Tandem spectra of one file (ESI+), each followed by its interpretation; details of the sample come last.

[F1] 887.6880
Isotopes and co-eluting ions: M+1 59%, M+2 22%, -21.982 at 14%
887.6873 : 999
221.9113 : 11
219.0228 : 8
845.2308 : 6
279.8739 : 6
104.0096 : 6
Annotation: Not annotated. It comes off at 531 s. Collision energy 30.

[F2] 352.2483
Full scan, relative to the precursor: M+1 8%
74.0965 : 999 [C4H12N+]
80.9478 : 66
352.2437 : 34
149.0220 : 31
Annotation: Ion formula C20H34NO4+; adduct and structure open. It comes off at 544 s. Collision energy 30.

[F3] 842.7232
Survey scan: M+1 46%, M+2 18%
575.5016 : 999 [C37H67O4+]
521.4569 : 993 [C33H61O4+]
81.0699 : 830 [C6H9+]
95.0855 : 701 [C7H11+]
121.1009 : 476 [C9H13+]
571.4706 : 458 [C37H63O4+]
109.1012 : 424 [C8H13+]
569.4553 : 415 [C37H61O4+]
545.4538 : 393
93.0698 : 380 [C7H9+]
91.0543 : 356 [C7H7+]
573.4862 : 340 [C37H65O4+]
79.0544 : 303 [C6H7+]
83.0854 : 293 [C6H11+]
71.0857 : 292 [C5H11+]
107.0856 : 253 [C8H11+]
135.1164 : 238 [C10H15+]
119.0856 : 153 [C9H11+]
219.0118 : 151
105.0700 : 142 [C8H9+]
85.1012 : 141 [C6H13+]
133.1014 : 135 [C10H13+]
203.1796 : 135 [C15H23+]
149.1325 : 132 [C11H17+]
269.2272 : 123 [C20H29+]
597.4863 : 111 [C39H65O4+]
123.1173 : 104 [C9H15+]
97.1011 : 102 [C7H13+]
287.2351 : 94
233.1895 : 90 [C16H25O+]
117.0695 : 84 [C9H9+]
143.0860 : 82 [C11H11+]
311.2578 : 81 [C19H35O3+]
210.7717 : 80
285.2408 : 78
156.0481 : 77
Annotation: Level 3: TG 50:5 | C53H92O6 | [M+NH4]+. Sum composition; the individual chains are not resolved. It comes off at 561 s. Collision energy 30.

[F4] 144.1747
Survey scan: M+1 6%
144.1746 : 999 [C9H22N+ precursor]
74.0963 : 323 [C4H12N+ (C5H10 lost)]
102.1271 : 87 [C6H16N+ (C3H6 lost)]
71.0853 : 69 [C5H11+ (C4H11N lost)]
Annotation: C9H22N+; most likely C9H21N as [M+H]+. No structure assigned. It comes off at 566 s. Collision energy 30.

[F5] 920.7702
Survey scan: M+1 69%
599.5028 : 999 [C39H67O4+]
81.0698 : 660 [C6H9+]
95.0855 : 587 [C7H11+]
623.5026 : 541 [C41H67O4+]
91.0541 : 344 [C7H7+]
93.0698 : 341 [C7H9+]
337.2731 : 327 [C21H37O3+]
119.0854 : 312 [C9H11+]
203.1793 : 281 [C15H23+]
79.0542 : 281 [C6H7+]
105.0698 : 266 [C8H9+]
109.1012 : 264 [C8H13+]
133.1011 : 262 [C10H13+]
121.1011 : 250 [C9H13+]
601.5180 : 216 [C39H69O4+]
107.0853 : 194 [C8H11+]
269.2257 : 194 [C20H29+]
131.0854 : 178 [C10H11+]
135.1166 : 166 [C10H15+]
147.1165 : 155 [C11H15+]
287.2368 : 150 [C20H31O+]
83.0855 : 144 [C6H11+]
123.1169 : 139 [C9H15+]
117.0696 : 130 [C9H9+]
161.1323 : 123 [C12H17+]
145.1011 : 110 [C11H13+]
175.1479 : 110 [C13H19+]
201.1638 : 102 [C15H21+]
97.1012 : 97 [C7H13+]
263.2359 : 93 [C18H31O+]
621.4881 : 88 [C41H65O4+]
171.1169 : 87 [C13H15+]
149.1322 : 87 [C11H17+]
185.1322 : 81 [C14H17+]
159.1166 : 80 [C12H15+]
163.1478 : 75 [C12H19+]
Annotation: Level 3: TG 56:8 | C59H98O6 | [M+NH4]+. It comes off at 570 s. Collision energy 30.

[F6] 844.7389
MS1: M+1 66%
547.4716 : 999 [C35H63O4+]
599.5028 : 397 [C39H67O4+]
573.4871 : 374 [C37H65O4+]
81.0699 : 360 [C6H9+]
95.0855 : 354 [C7H11+]
109.1012 : 174 [C8H13+]
83.0855 : 125 [C6H11+]
121.1011 : 117 [C9H13+]
123.1168 : 116 [C9H15+]
93.0698 : 101 [C7H9+]
263.2368 : 90 [C18H31O+]
545.4565 : 87 [C35H61O4+]
135.1168 : 87 [C10H15+]
97.1012 : 76 [C7H13+]
79.0542 : 73 [C6H7+]
107.0855 : 73 [C8H11+]
71.0855 : 71 [C5H11+]
575.5035 : 69 [C37H67O4+]
137.1324 : 61 [C10H17+]
85.1012 : 60 [C6H13+]
601.5187 : 54 [C39H69O4+]
211.2055 : 50 [C14H27O+]
133.1010 : 49 [C10H13+]
571.4716 : 49 [C37H63O4+]
827.7133 : 47 [C53H95O6+ (NH3 lost)]
549.4877 : 44 [C35H65O4+]
91.0542 : 43 [C7H7+]
149.1325 : 41 [C11H17+]
161.1323 : 36
337.2735 : 36
111.1168 : 35
147.1167 : 33
245.2256 : 32
105.0699 : 32
163.1478 : 31
Annotation: Level 3: TG 50:4 | C53H94O6 | [M+NH4]+. It comes off at 572 s. Collision energy 30.

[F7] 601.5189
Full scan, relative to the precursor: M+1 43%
601.5182 : 999 [C39H69O4+ precursor]
81.0699 : 645 [C6H9+]
95.0855 : 581 [C7H11+]
109.1012 : 278 [C8H13+]
83.0855 : 247 [C6H11+]
93.0700 : 194 [C7H9+]
121.1012 : 185 [C9H13+]
97.1012 : 161 [C7H13+]
123.1166 : 152 [C9H15+]
107.0854 : 135 [C8H11+]
79.0541 : 134 [C6H7+]
135.1167 : 132 [C10H15+]
265.2512 : 86
149.1319 : 83 [C11H17+]
111.1167 : 64 [C8H15+]
263.2361 : 62 [C18H31O+]
133.1012 : 61 [C10H13+]
91.0543 : 58 [C7H7+]
119.0855 : 55 [C9H11+]
137.1324 : 46 [C10H17+]
105.0695 : 39 [C8H9+]
163.1484 : 38 [C12H19+]
71.0855 : 37 [C5H11+]
175.1481 : 35 [C13H19+]
85.1008 : 31 [C6H13+]
111.0795 : 25
147.1168 : 19
Annotation: C39H69O4+; most likely C39H70O5 as [M+H-H2O]+. No structure assigned. It comes off at 573 s. Collision energy 30.

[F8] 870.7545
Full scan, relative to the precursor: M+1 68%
573.4871 : 999 [C37H65O4+]
599.5029 : 516 [C39H67O4+]
81.0699 : 444 [C6H9+]
95.0855 : 396 [C7H11+]
121.1012 : 189 [C9H13+]
109.1011 : 185 [C8H13+]
83.0855 : 177 [C6H11+]
93.0698 : 156 [C7H9+]
135.1167 : 153 [C10H15+]
123.1168 : 136 [C9H15+]
601.5175 : 126 [C39H69O4+]
571.4717 : 120 [C37H63O4+]
107.0854 : 110 [C8H11+]
79.0533 : 108 [C6H7+]
263.2369 : 104 [C18H31O+]
97.1012 : 89 [C7H13+]
337.2732 : 71 [C21H37O3+]
149.1325 : 69 [C11H17+]
137.1325 : 69 [C10H17+]
133.1009 : 63 [C10H13+]
91.0542 : 58 [C7H7+]
575.5037 : 55 [C37H67O4+]
853.7245 : 53
161.1325 : 52 [C12H17+]
237.2213 : 51 [C16H29O+]
119.0855 : 45 [C9H11+]
175.1480 : 44 [C13H19+]
105.0698 : 44 [C8H9+]
163.1483 : 43 [C12H19+]
147.1169 : 42 [C11H15+]
547.4721 : 41 [C35H63O4+]
245.2269 : 40
219.2104 : 39
Annotation: triacylglycerol; TG 52:5; C55H96O6; [M+NH4]+. Sum composition; the individual chains are not resolved. It comes off at 575 s. Collision energy 30.

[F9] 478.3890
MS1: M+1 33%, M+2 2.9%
88.1121 : 999 [C5H14N+]
Annotation: Ion formula C29H52NO4+; adduct and structure open. Likely class: Steroids and steroid derivatives. It comes off at 585 s. Collision energy 30.

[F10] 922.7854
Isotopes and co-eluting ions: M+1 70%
601.5181 : 999 [C39H69O4+]
95.0854 : 647 [C7H11+]
81.0698 : 603 [C6H9+]
625.5180 : 473 [C41H69O4+]
91.0542 : 349 [C7H7+]
575.5030 : 331 [C37H67O4+]
109.1011 : 306 [C8H13+]
93.0698 : 300 [C7H9+]
119.0854 : 284 [C9H11+]
203.1793 : 277 [C15H23+]
121.1011 : 273 [C9H13+]
623.5021 : 269 [C41H67O4+]
133.1010 : 260 [C10H13+]
79.0542 : 258 [C6H7+]
105.0698 : 250 [C8H9+]
83.0855 : 236 [C6H11+]
649.5185 : 225 [C43H69O4+]
339.2891 : 205 [C21H39O3+]
107.0854 : 201 [C8H11+]
131.0854 : 198 [C10H11+]
337.2732 : 196 [C21H37O3+]
135.1166 : 189 [C10H15+]
269.2260 : 174 [C20H29+]
123.1167 : 165 [C9H15+]
97.1011 : 152 [C7H13+]
287.2368 : 150 [C20H31O+]
117.0698 : 150 [C9H9+]
147.1166 : 144 [C11H15+]
145.1009 : 129 [C11H13+]
175.1482 : 109 [C13H19+]
161.1322 : 107 [C12H17+]
149.1324 : 105 [C11H17+]
159.1168 : 98 [C12H15+]
599.5010 : 93
71.0854 : 91 [C5H11+]
171.1167 : 89 [C13H15+]
Annotation: Lipid: TG 56:7 (C59H100O6, [M+NH4]+). It comes off at 592 s. Collision energy 30.

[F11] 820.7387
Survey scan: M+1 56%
523.4717 : 999 [C33H63O4+]
575.5031 : 974 [C37H67O4+]
547.4717 : 864 [C35H63O4+]
95.0855 : 494 [C7H11+]
81.0699 : 412 [C6H9+]
549.4872 : 408 [C35H65O4+]
521.4562 : 302 [C33H61O4+]
109.1011 : 263 [C8H13+]
71.0855 : 242 [C5H11+]
83.0855 : 197 [C6H11+]
85.1011 : 196 [C6H13+]
123.1168 : 150 [C9H15+]
97.1011 : 136 [C7H13+]
211.2053 : 107 [C14H27O+]
121.1012 : 100 [C9H13+]
263.2366 : 79 [C18H31O+]
135.1168 : 77 [C10H15+]
137.1324 : 77 [C10H17+]
239.2367 : 73 [C16H31O+]
93.0698 : 72 [C7H9+]
111.1168 : 64 [C8H15+]
577.5184 : 63 [C37H69O4+]
79.0542 : 60 [C6H7+]
107.0854 : 53 [C8H11+]
603.5325 : 47
313.2741 : 47 [C19H37O3+]
285.2416 : 42 [C17H33O3+]
149.1325 : 37
237.2209 : 31
245.2264 : 31
Annotation: [M+NH4]+ of TG 48:2, C51H94O6 (rule-based lipid annotation). Sum composition; the individual chains are not resolved. It comes off at 593 s. Collision energy 30.

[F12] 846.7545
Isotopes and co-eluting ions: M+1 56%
549.4874 : 999 [C35H65O4+]
547.4719 : 607 [C35H63O4+]
575.5031 : 592 [C37H67O4+]
95.0855 : 560 [C7H11+]
81.0699 : 509 [C6H9+]
601.5183 : 488 [C39H69O4+]
573.4875 : 363 [C37H65O4+]
109.1011 : 300 [C8H13+]
83.0855 : 278 [C6H11+]
121.1011 : 202 [C9H13+]
123.1168 : 197 [C9H15+]
97.1012 : 186 [C7H13+]
135.1167 : 157 [C10H15+]
71.0856 : 153 [C5H11+]
85.1012 : 137 [C6H13+]
93.0699 : 116 [C7H9+]
263.2367 : 104 [C18H31O+]
137.1325 : 98 [C10H17+]
107.0855 : 97 [C8H11+]
79.0543 : 86 [C6H7+]
111.1168 : 82 [C8H15+]
149.1325 : 80 [C11H17+]
211.2057 : 73 [C14H27O+]
265.2524 : 70 [C18H33O+]
237.2215 : 58 [C16H29O+]
163.1481 : 47 [C12H19+]
245.2261 : 43 [C18H29+]
133.1011 : 42 [C10H13+]
151.1480 : 40
161.1323 : 37
239.2368 : 36
313.2735 : 36
91.0542 : 35
285.2419 : 34
147.1171 : 33
247.2424 : 31
Annotation: [M+NH4]+ of TG 50:3, C53H96O6 (rule-based lipid annotation). Sum composition; the individual chains are not resolved. It comes off at 595 s. Collision energy 30.

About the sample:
Sample origin: Homo sapiens
Mass spectrometer: Thermo Q Exactive HF hybrid Orbitrap
Study design: Human iPSC-derived cardiomyocytes with HADHA mutation or knockout were compared with wild type after fatty acid supplementation. Untargeted lipidomics was used to study fatty acid oxidation defects and cardiolipin remodeling.
Time: 6 days
Mass range: lowmz
Genotype: HADHA knockout
Material: iPSC-derived cardiomyocytes
Method: reversed phase C18, positive mode
Treatment: fatty acid supplementation
Title: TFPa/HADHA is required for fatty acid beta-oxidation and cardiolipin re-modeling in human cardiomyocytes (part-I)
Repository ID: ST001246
